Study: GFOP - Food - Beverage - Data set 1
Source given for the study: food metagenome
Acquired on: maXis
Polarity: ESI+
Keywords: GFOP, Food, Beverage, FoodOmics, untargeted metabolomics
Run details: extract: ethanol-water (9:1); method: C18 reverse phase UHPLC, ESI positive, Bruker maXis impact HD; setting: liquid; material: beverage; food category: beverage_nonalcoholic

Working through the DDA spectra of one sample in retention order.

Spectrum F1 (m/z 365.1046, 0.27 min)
Very strong, >60%: 365.105 [C12H22NaO11+ (precursor)]
Strong, 25-60%: 203.052 [C6H12NaO6+ (loss of C6H10O5)]
Medium, 5-25%: 185.041 [C6H10NaO5+ (loss of C6H12O6)]	347.094 [C12H20NaO10+ (loss of H2O)]	191.038
Weak, <5%: 261.030	219.017	204.055	279.038	200.043	177.005	161.029	305.084 [C10H18NaO9+ (loss of C2H4O2)]	182.033	97.027	237.027
C12H22NaO11+; most likely C12H22O11 as [M+Na]+. No structure assigned. Class: Organooxygen compounds.

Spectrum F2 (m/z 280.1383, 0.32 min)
Very strong, >60%: 216.122 [C10H18NO4+ (loss of CH2O2 + H2O)]
Strong, 25-60%: 244.119	262.127 [C11H20NO6+ (loss of H2O)]	198.112 [C10H16NO3+ (loss of CH6O4)]
Medium, 5-25%: 150.092	161.067	130.087 [C6H12NO2+ (loss of C5H10O5)]	196.097 [C10H14NO3+ (loss of CH8O4)]	114.089	217.125	84.080 [C5H10N+ (loss of C6H12O7)]	234.135	143.057	245.121	112.038 [C5H6NO2+ (loss of C6H16O5)]	154.085 [C8H12NO2+ (loss of C3H10O5)]	156.104	97.031
C11H22NO7+; most likely C11H21NO7 as [M+H]+. No structure assigned. Class: Carboxylic acids and derivatives.
Possible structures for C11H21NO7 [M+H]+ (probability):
- 22% CC(C)C(NCC(=O)C(O)C(O)C(O)CO)C(=O)O
- 20% N-(1-Deoxy-1-fructosyl)valine, CC(C)C(NCC1(O)OC(CO)C(O)C1O)C(=O)O
- 19% N-(1-deoxy-fructopyranos-1-yl)-valine betaine, CC(C)C(NCC1(O)OCC(O)C(O)C1O)C(=O)O
- 8% CC(C)C(NC(C=O)C(O)C(O)C(O)CO)C(=O)O
- 31% something else

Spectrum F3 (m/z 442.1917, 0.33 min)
Very strong, >60%: 262.128 [C11H20NO6+ (loss of C6H12O6)]
Strong, 25-60%: 244.117 [C11H18NO5+ (loss of C6H14O7)]	216.123 [C10H18NO4+]
Medium, 5-25%: 263.132	196.098	198.112 [C10H16NO3+]	424.176	127.038 [C6H7O3+]	234.133 [C10H20NO5+]	97.027 [C5H5O2+]	118.085 [C5H12NO2+]	191.036	130.087 [C6H12NO2+]	245.119	180.101 [C10H14NO2+]	378.176 [C16H28NO9+ (loss of CH2O2 + H2O)]	272.061 [C7H14NO10+ (loss of C10H18O2)]	244.165
C17H32NO12+; most likely C17H31NO12 as [M+H]+. No structure assigned.

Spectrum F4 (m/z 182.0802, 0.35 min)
Very strong, >60%: 91.054 [C7H7+ benzyl/tropylium]
Strong, 25-60%: 136.076 [C8H10NO+ tyrosine immonium]	119.048 [C8H7O+ (loss of CH5NO2)]	123.045	95.049 [C6H7O+ (*c1ccc(O)cc1)]
Medium, 5-25%: 107.047	120.052	147.045	137.081	92.058	118.062	138.060	124.047	165.057
Weak, <5%: 121.064 [C8H9O+ (loss of CH3NO2)]	73.066
[M+H]+ of Tyrosine (C9H11NO3); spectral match. NC(Cc1ccc(O)cc1)C(=O)O. Belongs to Organic acids and derivatives / Carboxylic acids and derivatives.

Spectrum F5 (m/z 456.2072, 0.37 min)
Very strong, >60%: 276.143 [C12H22NO6+ (loss of C6H12O6)]
Strong, 25-60%: 230.138 [C11H20NO4+]	258.133 [C12H20NO5+ (loss of C6H14O7)]
Medium, 5-25%: 277.147	132.101 [C6H14NO2+]	210.111 [C11H16NO3+]	212.127 [C11H18NO3+]	438.197 [C18H32NO11+ (loss of H2O)]	144.101 [C7H14NO2+]	248.148 [C11H22NO5+]	127.038 [C6H7O3+]	259.135	231.140
C18H34NO12+; most likely C18H33NO12 as [M+H]+. No structure assigned.
Possible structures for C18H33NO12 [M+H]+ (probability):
- 23% CC(C)CC(NCC1(O)OCC(O)C(OC2OC(CO)C(O)C(O)C2O)C1O)C(=O)O
- 13% CC(C)CC(NCC1(O)OC(CO)C(OC2OC(CO)C(O)C(O)C2O)C1O)C(=O)O
- 64% something else
